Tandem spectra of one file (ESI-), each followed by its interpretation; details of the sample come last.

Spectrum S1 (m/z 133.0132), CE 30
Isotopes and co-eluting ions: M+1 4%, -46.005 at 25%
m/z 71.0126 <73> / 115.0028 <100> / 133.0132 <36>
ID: The ion is C4H5O5-. RT 11.2 min.
Peak formulas, by exact mass: 133.0132 precursor | 115.0028 C4H3O4- loss of H2O | 71.0126 C3H3O2- loss of CH2O3

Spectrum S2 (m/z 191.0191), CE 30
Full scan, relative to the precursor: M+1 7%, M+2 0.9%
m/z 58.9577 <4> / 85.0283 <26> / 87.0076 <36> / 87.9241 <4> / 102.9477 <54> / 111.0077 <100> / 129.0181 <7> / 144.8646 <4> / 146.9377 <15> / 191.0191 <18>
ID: C6H8O7, seen as [M-H]-. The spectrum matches Citric acid, O=C(O)CC(O)(CC(=O)O)C(=O)O (MSI level 2). Belongs to Organic acids and derivatives / Carboxylic acids and derivatives. RT 11.3 min.
Peak formulas, by exact mass: 191.0191 precursor | 129.0181 C5H5O4- loss of CH2O3 | 111.0077 C5H3O3- loss of CH4O4 | 87.0076 C3H3O3- | 85.0283 C4H5O2-

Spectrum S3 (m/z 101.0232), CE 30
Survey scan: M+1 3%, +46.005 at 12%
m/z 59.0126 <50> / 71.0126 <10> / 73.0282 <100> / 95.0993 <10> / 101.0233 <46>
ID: The ion is C4H5O3-. RT 11.2 min.
Peak formulas, by exact mass: 101.0233 precursor | 73.0282 C3H5O2- loss of CO | 71.0126 C3H3O2- loss of CH2O | 59.0126 C2H3O2- loss of C2H2O

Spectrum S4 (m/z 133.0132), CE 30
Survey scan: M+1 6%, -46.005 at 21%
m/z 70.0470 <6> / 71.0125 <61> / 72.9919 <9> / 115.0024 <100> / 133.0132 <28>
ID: The ion is C4H5O5-. RT 11.3 min.
Peak formulas, by exact mass: 133.0132 precursor | 115.0024 C4H3O4- loss of H2O | 72.9919 C2HO3- loss of C2H4O2 | 71.0125 C3H3O2- loss of CH2O3

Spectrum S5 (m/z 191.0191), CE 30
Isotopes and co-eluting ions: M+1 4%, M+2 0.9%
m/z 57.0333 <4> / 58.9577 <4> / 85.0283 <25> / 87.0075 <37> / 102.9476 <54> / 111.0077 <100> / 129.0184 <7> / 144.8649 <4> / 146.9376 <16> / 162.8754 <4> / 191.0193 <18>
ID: [M-H]- of Citric acid (C6H8O7); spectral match. O=C(O)CC(O)(CC(=O)O)C(=O)O. Class: Organic acids and derivatives / Carboxylic acids and derivatives. RT 11.1 min.
Peak formulas, by exact mass: 191.0193 precursor | 129.0184 C5H5O4- loss of CH2O3 | 111.0077 C5H3O3- loss of CH4O4 | 87.0075 C3H3O3- | 85.0283 C4H5O2- | 57.0333 C3H5O-

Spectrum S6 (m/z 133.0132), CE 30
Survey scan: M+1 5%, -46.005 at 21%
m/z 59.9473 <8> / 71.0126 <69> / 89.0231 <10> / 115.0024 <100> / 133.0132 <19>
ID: The ion is C4H5O5-. RT 11.2 min.
Peak formulas, by exact mass: 133.0132 precursor | 115.0024 C4H3O4- loss of H2O | 89.0231 C3H5O3- loss of CO2 | 71.0126 C3H3O2- loss of CH2O3

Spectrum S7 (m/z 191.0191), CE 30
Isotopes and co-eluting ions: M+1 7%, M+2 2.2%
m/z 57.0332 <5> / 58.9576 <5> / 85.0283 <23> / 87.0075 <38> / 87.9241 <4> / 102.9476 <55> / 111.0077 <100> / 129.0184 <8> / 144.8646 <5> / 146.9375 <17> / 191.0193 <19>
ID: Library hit: Citric acid; C6H8O7; [M-H]-; O=C(O)CC(O)(CC(=O)O)C(=O)O. RT 11.3 min.
Peak formulas, by exact mass: 191.0193 precursor | 129.0184 C5H5O4- loss of CH2O3 | 111.0077 C5H3O3- loss of CH4O4 | 87.0075 C3H3O3- | 85.0283 C4H5O2- | 57.0332 C3H5O-

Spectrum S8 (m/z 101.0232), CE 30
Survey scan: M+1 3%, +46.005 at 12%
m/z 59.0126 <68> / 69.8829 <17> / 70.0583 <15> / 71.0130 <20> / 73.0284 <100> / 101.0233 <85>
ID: The ion is C4H5O3-. RT 11.1 min.
Peak formulas, by exact mass: 101.0233 precursor | 73.0284 C3H5O2- loss of CO | 71.0130 C3H3O2- loss of CH2O | 59.0126 C2H3O2- loss of C2H2O

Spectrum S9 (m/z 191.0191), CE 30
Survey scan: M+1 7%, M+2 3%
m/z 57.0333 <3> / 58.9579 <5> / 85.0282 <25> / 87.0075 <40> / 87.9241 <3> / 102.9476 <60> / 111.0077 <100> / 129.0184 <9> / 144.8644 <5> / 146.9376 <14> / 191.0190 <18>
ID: Putatively Citric acid (C6H8O7, [M-H]-): C(C(=O)O)C(O)(CC(=O)O)C(=O)O. Compound class: Organic acids and derivatives / Carboxylic acids and derivatives. RT 11.2 min.
Peak formulas, by exact mass: 191.0190 precursor | 129.0184 C5H5O4- loss of CH2O3 | 111.0077 C5H3O3- loss of CH4O4 | 87.0075 C3H3O3- | 85.0282 C4H5O2- | 57.0333 C3H5O-

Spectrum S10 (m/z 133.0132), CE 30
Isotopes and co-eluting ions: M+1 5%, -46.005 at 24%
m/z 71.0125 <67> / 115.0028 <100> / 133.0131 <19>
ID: The ion is C4H5O5-. RT 11.3 min.
Peak formulas, by exact mass: 133.0131 precursor | 115.0028 C4H3O4- loss of H2O | 71.0125 C3H3O2- loss of CH2O3

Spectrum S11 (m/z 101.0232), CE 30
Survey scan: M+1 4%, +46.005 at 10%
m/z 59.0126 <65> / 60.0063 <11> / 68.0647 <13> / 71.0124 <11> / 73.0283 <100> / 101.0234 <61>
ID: The ion is C4H5O3-. RT 11.3 min.
Peak formulas, by exact mass: 101.0234 precursor | 73.0283 C3H5O2- loss of CO | 71.0124 C3H3O2- loss of CH2O | 59.0126 C2H3O2- loss of C2H2O

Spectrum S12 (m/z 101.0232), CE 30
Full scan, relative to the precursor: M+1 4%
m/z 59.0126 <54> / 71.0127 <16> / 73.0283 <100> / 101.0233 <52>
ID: The ion is C4H5O3-. RT 11.2 min.
Peak formulas, by exact mass: 101.0233 precursor | 73.0283 C3H5O2- loss of CO | 71.0127 C3H3O2- loss of CH2O | 59.0126 C2H3O2- loss of C2H2O

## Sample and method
Species: Arabidopsis thaliana
MS platform: Thermo Q Exactive HF hybrid Orbitrap
Method: HILIC amide, negative mode
Material: plant tissue
Study: Arabidopsis Nit1 knockout metabolomics
